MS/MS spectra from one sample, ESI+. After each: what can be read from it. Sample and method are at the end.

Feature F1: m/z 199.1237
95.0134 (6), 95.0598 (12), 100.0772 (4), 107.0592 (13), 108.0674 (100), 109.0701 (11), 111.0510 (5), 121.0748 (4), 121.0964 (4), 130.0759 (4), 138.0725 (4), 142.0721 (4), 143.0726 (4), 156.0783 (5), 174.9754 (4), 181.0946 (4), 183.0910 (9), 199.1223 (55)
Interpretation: C13H15N2+; most likely C13H14N2 as [M+H]+. No structure assigned. Estimated probability 0.94. Observed at 275 s.
Peaks:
  m/z 199.1223 precursor
  m/z 183.0910 C12H11N2+
  m/z 107.0592 C6H7N2+
  m/z 95.0598 C5H7N2+

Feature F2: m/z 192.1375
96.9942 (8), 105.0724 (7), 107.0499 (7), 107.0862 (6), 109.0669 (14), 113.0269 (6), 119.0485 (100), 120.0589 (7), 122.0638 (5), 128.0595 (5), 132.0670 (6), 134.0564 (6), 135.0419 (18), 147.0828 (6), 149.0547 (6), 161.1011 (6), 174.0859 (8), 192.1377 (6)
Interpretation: Ion formula C12H18NO+; adduct and structure open. Estimated probability 1.00. Observed at 267 s.
Peaks:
  m/z 192.1377 precursor
  m/z 119.0485 C8H7O+
  m/z 107.0862 C8H11+
  m/z 107.0499 C7H7O+

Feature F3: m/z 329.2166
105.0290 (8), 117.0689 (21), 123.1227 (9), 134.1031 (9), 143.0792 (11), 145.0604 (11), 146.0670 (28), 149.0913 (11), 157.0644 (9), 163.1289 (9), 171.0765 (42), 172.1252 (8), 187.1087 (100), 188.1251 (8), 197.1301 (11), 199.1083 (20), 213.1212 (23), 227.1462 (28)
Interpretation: Unassigned. Observed at 401 s.

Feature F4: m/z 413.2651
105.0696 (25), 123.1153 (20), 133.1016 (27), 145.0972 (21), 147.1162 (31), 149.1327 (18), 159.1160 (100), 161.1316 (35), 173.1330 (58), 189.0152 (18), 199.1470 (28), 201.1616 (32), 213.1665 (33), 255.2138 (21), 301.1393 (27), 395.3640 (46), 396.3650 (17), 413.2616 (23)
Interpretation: C24H38NaO4+; most likely C24H38O4 as [M+Na]+. No structure assigned. Estimated probability 0.93. Observed at 506 s.
Peaks:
  m/z 413.2616 precursor
  m/z 301.1393 C16H22NaO4+
  m/z 199.1470 C15H19+
  m/z 189.0152 C8H6NaO4+
  m/z 173.1330 C13H17+
  m/z 161.1316 C12H17+
  m/z 159.1160 C12H15+
  m/z 149.1327 C11H17+
  m/z 147.1162 C11H15+
  m/z 133.1016 C10H13+
  m/z 105.0696 C8H9+

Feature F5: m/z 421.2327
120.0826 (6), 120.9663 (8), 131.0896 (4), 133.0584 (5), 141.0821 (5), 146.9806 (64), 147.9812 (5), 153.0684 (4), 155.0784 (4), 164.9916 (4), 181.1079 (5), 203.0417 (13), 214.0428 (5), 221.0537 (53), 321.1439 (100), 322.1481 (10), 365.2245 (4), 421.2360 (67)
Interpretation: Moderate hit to Tri(butoxyethyl)phosphate, CCCCOCCOP(=O)(OCCOCCCC)OCCOCCCC; C18H39O7P as [M+Na]+. The formula is firmer than the structure. Observed at 378 s.
Peaks:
  m/z 421.2360 precursor
  m/z 321.1439 C12H27NaO6P+
  m/z 221.0537 C6H15NaO5P+
  m/z 146.9806 C2H5NaO4P+

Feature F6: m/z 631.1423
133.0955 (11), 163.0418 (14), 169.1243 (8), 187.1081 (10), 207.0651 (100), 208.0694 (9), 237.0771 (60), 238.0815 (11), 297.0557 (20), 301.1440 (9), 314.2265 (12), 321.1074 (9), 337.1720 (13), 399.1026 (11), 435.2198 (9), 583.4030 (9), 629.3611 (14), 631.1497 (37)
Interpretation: C31H28NaO13+; most likely C31H28O13 as [M+Na]+. No structure assigned. This ion alone may not settle the call. Estimated probability 0.90. Observed at 350 s.
Peaks:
  m/z 321.1074 C18H18NaO4+
  m/z 301.1440 C18H21O4+
  m/z 237.0771 C12H13O5+
  m/z 207.0651 C11H11O4+
  m/z 187.1081 C11H16NaO+

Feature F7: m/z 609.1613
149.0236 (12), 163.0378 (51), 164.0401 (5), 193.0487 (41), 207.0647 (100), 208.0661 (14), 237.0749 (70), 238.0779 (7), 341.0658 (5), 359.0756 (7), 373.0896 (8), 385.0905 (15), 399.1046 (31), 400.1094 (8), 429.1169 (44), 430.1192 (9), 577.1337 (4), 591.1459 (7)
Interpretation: C31H29O13+; most likely C31H28O13 as [M+H]+. No structure assigned. Estimated probability 0.97. Observed at 350 s.
Peaks:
  m/z 591.1459 C31H27O12+
  m/z 577.1337 C30H25O12+
  m/z 429.1169 C22H21O9+
  m/z 399.1046 C21H19O8+
  m/z 385.0905 C20H17O8+
  m/z 373.0896 C19H17O8+
  m/z 359.0756 C18H15O8+
  m/z 341.0658 C18H13O7+
  m/z 237.0749 C12H13O5+
  m/z 207.0647 C11H11O4+
  m/z 193.0487 C10H9O4+
  m/z 163.0378 C9H7O3+
  m/z 149.0236 C8H5O3+

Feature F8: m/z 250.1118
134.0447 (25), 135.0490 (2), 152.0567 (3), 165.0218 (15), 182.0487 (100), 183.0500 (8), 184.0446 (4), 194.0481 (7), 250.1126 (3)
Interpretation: C11H16N5S+; most likely C11H15N5S as [M+H]+. No structure assigned. Estimated probability 0.98. Observed at 253 s.
Peaks:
  m/z 250.1126 precursor
  m/z 194.0481 C7H8N5S+
  m/z 182.0487 C6H8N5S+
  m/z 165.0218 C6H5N4S+
  m/z 134.0447 C5H4N5+
Candidates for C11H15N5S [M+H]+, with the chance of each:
  N-(3-methylbut-2-enyl)-2-methylsulfanyl-7H-purin-6-amine, CSc1nc(NCC=C(C)C)c2[nH]cnc2n1 (0.34)
  none of these (0.66)

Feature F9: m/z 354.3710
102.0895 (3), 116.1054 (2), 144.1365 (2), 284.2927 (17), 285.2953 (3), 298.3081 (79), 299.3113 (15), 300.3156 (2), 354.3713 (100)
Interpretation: C23H48NO+; most likely C23H47NO as [M+H]+. No structure assigned. Estimated probability 0.96. Observed at 521 s.
Peaks:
  m/z 354.3713 precursor
  m/z 298.3081 C19H40NO+
  m/z 284.2927 C18H38NO+

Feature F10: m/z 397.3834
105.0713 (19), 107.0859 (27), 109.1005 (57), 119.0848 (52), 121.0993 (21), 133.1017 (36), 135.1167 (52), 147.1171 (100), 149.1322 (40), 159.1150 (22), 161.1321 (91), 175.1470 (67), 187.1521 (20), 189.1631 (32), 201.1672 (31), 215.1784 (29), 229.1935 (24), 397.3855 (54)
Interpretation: Ion formula C29H49+; adduct and structure open. Estimated probability 0.99. Observed at 502 s.
Peaks:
  m/z 397.3855 precursor
  m/z 229.1935 C17H25+
  m/z 215.1784 C16H23+
  m/z 189.1631 C14H21+
  m/z 175.1470 C13H19+
  m/z 161.1321 C12H17+
  m/z 149.1322 C11H17+
  m/z 147.1171 C11H15+
  m/z 135.1167 C10H15+
  m/z 133.1017 C10H13+
  m/z 119.0848 C9H11+
  m/z 109.1005 C8H13+
  m/z 107.0859 C8H11+
Candidates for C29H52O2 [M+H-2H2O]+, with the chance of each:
  CCC(CCC(C)C1CCC2C3CCC4CC(O)CCC4(C)C3CC(O)C12C)C(C)C (0.06)
  Stigmastane-3,6-diol, CCC(CCC(C)C1CCC2C3CC(O)C4CC(O)CCC4(C)C3CCC12C)C(C)C (0.05)
  none of these (0.89)

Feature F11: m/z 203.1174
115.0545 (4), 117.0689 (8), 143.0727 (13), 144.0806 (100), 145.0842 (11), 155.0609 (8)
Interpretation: Putatively N-Acetyltryptamine (C12H14N2O, [M+H]+): CC(=O)NCCc1c[nH]c2ccccc12. Observed at 204 s.
Peaks:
  m/z 155.0609 C10H7N2+
  m/z 144.0806 C10H10N+ (*CCc1c[nH]c2ccccc12)
  m/z 117.0689 C9H9+
  m/z 115.0545 C9H7+

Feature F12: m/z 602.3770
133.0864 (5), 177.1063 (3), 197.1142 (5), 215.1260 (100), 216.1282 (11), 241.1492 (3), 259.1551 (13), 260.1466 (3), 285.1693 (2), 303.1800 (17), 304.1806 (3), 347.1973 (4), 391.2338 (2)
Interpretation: C27H56NO13+; most likely C27H52O13 as [M+NH4]+. No structure assigned. Estimated probability 0.91. Observed at 247 s.
Peaks:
  m/z 303.1800 C15H27O6+
  m/z 259.1551 C13H23O5+
  m/z 215.1260 C11H19O4+
  m/z 133.0864 C6H13O3+
Candidates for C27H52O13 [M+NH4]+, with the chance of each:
  O=C(O)CCCCCCCC(=O)OCCOCCOCCOCCOCCOCCOCCOCCOCCO (in silico) (0.15)
  O=C(CCCCCCCC(=O)OCCOCCOCCOCCOCCO)OCCOCCOCCOCCO (in silico) (0.07)
  none of these (0.78)

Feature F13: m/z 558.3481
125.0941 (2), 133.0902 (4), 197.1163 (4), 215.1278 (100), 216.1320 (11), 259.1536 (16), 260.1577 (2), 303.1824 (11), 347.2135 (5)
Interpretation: C25H52NO12+; most likely C25H48O12 as [M+NH4]+. No structure assigned. Estimated probability 0.94. Observed at 244 s.
Peaks:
  m/z 259.1536 C13H23O5+
  m/z 215.1278 C11H19O4+
  m/z 197.1163 C11H17O3+
Candidates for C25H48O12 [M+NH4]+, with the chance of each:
  O=C(O)CCCCCCCC(=O)OCCOCCOCCOCCOCCOCCOCCOCCO (in silico) (0.13)
  O=C(CCCCCCCC(=O)OCCOCCOCCOCCO)OCCOCCOCCOCCO (in silico) (0.09)
  none of these (0.78)

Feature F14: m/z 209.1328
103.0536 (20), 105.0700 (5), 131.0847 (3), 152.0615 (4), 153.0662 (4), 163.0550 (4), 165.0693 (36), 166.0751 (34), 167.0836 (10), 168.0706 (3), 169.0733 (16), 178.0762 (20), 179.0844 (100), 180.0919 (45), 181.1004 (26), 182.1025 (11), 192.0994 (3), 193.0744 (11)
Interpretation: Ion formula C16H17+; adduct and structure open. Estimated probability 1.00. Observed at 336 s.
Peaks:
  m/z 181.1004 C14H13+
  m/z 179.0844 C14H11+
  m/z 165.0693 C13H9+
  m/z 105.0700 C8H9+
  m/z 103.0536 C8H7+

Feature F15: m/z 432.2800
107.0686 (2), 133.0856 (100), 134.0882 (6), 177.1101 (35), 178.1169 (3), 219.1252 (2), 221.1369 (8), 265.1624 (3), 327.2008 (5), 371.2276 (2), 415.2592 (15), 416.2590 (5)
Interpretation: Ion formula C18H42NO10+; adduct and structure open. This ion alone may not settle the call. Estimated probability 0.94. Observed at 173 s.
Peaks:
  m/z 327.2008 C14H31O8+
  m/z 221.1369 C10H21O5+
  m/z 133.0856 C6H13O3+

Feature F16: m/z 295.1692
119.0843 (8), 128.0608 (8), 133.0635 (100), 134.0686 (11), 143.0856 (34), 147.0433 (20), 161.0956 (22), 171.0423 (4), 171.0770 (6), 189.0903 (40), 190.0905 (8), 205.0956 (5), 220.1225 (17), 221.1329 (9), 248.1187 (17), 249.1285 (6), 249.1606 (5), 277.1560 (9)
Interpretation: Ion formula C20H23O2+; adduct and structure open. Estimated probability 1.00. Observed at 393 s.
Peaks:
  m/z 277.1560 C20H21O+
  m/z 249.1285 C18H17O+
  m/z 221.1329 C17H17+
  m/z 189.0903 C12H13O2+
  m/z 171.0423 C11H7O2+
  m/z 161.0956 C11H13O+
  m/z 147.0433 C9H7O2+
  m/z 143.0856 C11H11+
  m/z 133.0635 C9H9O+
  m/z 119.0843 C9H11+

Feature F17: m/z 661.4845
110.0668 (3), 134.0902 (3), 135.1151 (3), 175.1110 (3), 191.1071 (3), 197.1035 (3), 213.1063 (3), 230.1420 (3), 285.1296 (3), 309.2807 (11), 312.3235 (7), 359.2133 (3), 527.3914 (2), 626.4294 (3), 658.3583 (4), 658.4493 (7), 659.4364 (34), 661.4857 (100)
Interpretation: Unassigned. Observed at 479 s.

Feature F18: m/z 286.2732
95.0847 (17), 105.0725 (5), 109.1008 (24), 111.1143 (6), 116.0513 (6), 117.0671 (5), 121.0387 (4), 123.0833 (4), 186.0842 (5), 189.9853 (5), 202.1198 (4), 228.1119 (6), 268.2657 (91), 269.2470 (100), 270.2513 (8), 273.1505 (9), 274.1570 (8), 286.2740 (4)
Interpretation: Ion formula C17H36NO2+; adduct and structure open. Estimated probability 1.00. Observed at 388 s.
Peaks:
  m/z 286.2740 precursor
  m/z 269.2470 C17H33O2+
  m/z 109.1008 C8H13+
  m/z 95.0847 C7H11+

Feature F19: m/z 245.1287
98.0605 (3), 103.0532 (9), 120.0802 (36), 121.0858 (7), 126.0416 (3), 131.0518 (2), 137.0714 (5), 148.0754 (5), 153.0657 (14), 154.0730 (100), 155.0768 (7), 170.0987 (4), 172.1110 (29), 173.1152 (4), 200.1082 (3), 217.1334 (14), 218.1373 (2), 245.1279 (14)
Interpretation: Ion formula C14H17N2O2+; adduct and structure open. Estimated probability 1.00. Observed at 177 s.
Peaks:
  m/z 245.1279 precursor
  m/z 217.1334 C13H17N2O+
  m/z 172.1110 C12H14N+
  m/z 153.0657 C7H9N2O2+
  m/z 148.0754 C9H10NO+
  m/z 137.0714 C7H9N2O+
  m/z 120.0802 C8H10N+
  m/z 103.0532 C8H7+

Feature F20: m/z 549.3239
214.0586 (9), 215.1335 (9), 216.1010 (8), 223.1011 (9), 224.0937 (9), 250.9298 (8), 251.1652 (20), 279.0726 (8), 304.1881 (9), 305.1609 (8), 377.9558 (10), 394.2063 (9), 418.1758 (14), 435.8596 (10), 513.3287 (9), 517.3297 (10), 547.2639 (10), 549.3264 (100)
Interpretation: No confident match or formula. Observed at 248 s.

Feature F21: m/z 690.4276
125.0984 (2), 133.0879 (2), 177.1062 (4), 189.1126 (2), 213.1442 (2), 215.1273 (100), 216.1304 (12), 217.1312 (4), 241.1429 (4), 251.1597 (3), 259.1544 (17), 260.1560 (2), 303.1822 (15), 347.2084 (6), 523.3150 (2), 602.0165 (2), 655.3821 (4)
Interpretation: C31H64NO15+; most likely C31H60O15 as [M+NH4]+. No structure assigned. Estimated probability 0.94. Observed at 251 s.
Peaks:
  m/z 259.1544 C13H23O5+
  m/z 241.1429 C13H21O4+
  m/z 215.1273 C11H19O4+
Candidates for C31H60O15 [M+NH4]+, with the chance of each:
  O=C(O)CCCCCCCC(=O)OCCOCCOCCOCCOCCOCCOCCOCCOCCOCCOCCO (in silico) (0.20)
  none of these (0.80)

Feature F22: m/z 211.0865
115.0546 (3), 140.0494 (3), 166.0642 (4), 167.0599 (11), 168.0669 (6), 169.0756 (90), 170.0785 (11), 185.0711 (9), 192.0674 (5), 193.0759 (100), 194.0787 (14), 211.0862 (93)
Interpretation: C13H10N2O, seen as [M+H]+. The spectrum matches 1-acetyl beta carboline, CC(=O)c1nccc2c1[nH]c1ccccc12 (MSI level 2). Observed at 272 s.
Peaks:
  m/z 211.0862 precursor
  m/z 193.0759 C13H9N2+
  m/z 185.0711 C11H9N2O+
  m/z 169.0756 C11H9N2+
  m/z 167.0599 C11H7N2+
  m/z 166.0642 C12H8N+

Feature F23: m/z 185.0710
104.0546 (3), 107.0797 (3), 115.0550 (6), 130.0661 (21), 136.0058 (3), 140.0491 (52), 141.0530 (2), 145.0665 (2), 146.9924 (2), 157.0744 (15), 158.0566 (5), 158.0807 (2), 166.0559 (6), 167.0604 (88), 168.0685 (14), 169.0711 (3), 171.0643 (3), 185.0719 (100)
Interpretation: C11H9N2O+; most likely C11H8N2O as [M+H]+. No structure assigned. Estimated probability 0.96. Observed at 217 s.
Peaks:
  m/z 185.0719 precursor
  m/z 167.0604 C11H7N2+
  m/z 157.0744 C10H9N2+
  m/z 140.0491 C10H6N+
  m/z 130.0661 C9H8N+
  m/z 115.0550 C9H7+

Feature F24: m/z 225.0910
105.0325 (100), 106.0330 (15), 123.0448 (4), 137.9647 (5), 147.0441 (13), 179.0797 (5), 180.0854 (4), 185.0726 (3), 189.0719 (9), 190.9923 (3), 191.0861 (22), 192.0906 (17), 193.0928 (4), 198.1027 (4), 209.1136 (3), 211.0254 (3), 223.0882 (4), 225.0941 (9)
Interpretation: C15H13O2+; most likely C15H12O2 as [M+H]+. No structure assigned. Estimated probability 0.90. Observed at 374 s.
Peaks:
  m/z 147.0441 C9H7O2+
  m/z 105.0325 C7H5O+
Candidates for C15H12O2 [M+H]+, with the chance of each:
  4-Hydroxychalcone, O=C(C=Cc1ccc(O)cc1)c1ccccc1 (0.11)
  Dibenzoylmethane, O=C(CC(=O)c1ccccc1)c1ccccc1 (0.09)
  none of these (0.80)

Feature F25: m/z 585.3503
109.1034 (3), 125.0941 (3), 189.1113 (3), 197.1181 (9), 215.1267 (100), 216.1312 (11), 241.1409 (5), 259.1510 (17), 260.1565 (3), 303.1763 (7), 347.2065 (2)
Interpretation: Ion formula C27H53O13+; adduct and structure open. Estimated probability 0.94. Observed at 246 s.
Peaks:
  m/z 241.1409 C13H21O4+
  m/z 215.1267 C11H19O4+
  m/z 197.1181 C11H17O3+

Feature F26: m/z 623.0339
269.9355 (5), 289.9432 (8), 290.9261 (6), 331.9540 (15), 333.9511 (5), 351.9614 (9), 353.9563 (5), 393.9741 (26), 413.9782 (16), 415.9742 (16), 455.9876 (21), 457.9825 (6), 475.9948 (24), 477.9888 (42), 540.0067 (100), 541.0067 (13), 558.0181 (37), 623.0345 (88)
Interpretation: Not annotated. Observed at 230 s.

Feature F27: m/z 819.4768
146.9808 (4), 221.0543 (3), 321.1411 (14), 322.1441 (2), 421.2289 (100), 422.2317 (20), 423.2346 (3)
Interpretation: Ion formula C36H78NaO14P2+; adduct and structure open. Likely class: Organic phosphoric acids and derivatives. Estimated probability 0.99. Observed at 377 s.
Candidates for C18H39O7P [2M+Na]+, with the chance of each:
  Tri(butoxyethyl)phosphate, CCCCOCCOP(=O)(OCCOCCCC)OCCOCCCC (0.30)
  none of these (0.70)

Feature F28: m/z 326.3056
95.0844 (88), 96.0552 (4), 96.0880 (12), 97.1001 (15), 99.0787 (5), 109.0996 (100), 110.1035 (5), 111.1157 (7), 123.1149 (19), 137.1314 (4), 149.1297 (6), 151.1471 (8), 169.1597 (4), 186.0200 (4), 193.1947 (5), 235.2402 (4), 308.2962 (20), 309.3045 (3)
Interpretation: C20H40NO2+; most likely C20H39NO2 as [M+H]+. No structure assigned. Estimated probability 0.84. Observed at 452 s.
Peaks:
  m/z 308.2962 C20H38NO+
  m/z 235.2402 C17H31+
  m/z 193.1947 C14H25+
  m/z 151.1471 C11H19+
  m/z 137.1314 C10H17+
  m/z 111.1157 C8H15+
  m/z 109.0996 C8H13+
  m/z 97.1001 C7H13+
  m/z 95.0844 C7H11+

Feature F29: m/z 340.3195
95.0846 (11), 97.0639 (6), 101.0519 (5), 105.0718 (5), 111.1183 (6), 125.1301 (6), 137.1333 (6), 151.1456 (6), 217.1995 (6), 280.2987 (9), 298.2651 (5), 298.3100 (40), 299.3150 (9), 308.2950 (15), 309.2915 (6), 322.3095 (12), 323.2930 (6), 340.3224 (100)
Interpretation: Ion formula C21H42NO2+; adduct and structure open. Estimated probability 0.95. Observed at 478 s.
Peaks:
  m/z 340.3224 precursor
  m/z 323.2930 C21H39O2+
  m/z 322.3095 C21H40NO+
  m/z 308.2950 C20H38NO+
  m/z 298.3100 C19H40NO+
  m/z 280.2987 C19H38N+
  m/z 137.1333 C10H17+
  m/z 97.0639 C6H9O+
  m/z 95.0846 C7H11+

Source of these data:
Species: Actinomycetes
Preparation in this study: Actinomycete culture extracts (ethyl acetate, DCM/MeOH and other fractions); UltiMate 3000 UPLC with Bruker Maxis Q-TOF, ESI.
Study: T ISH SEVEN STRAIN MODELLING
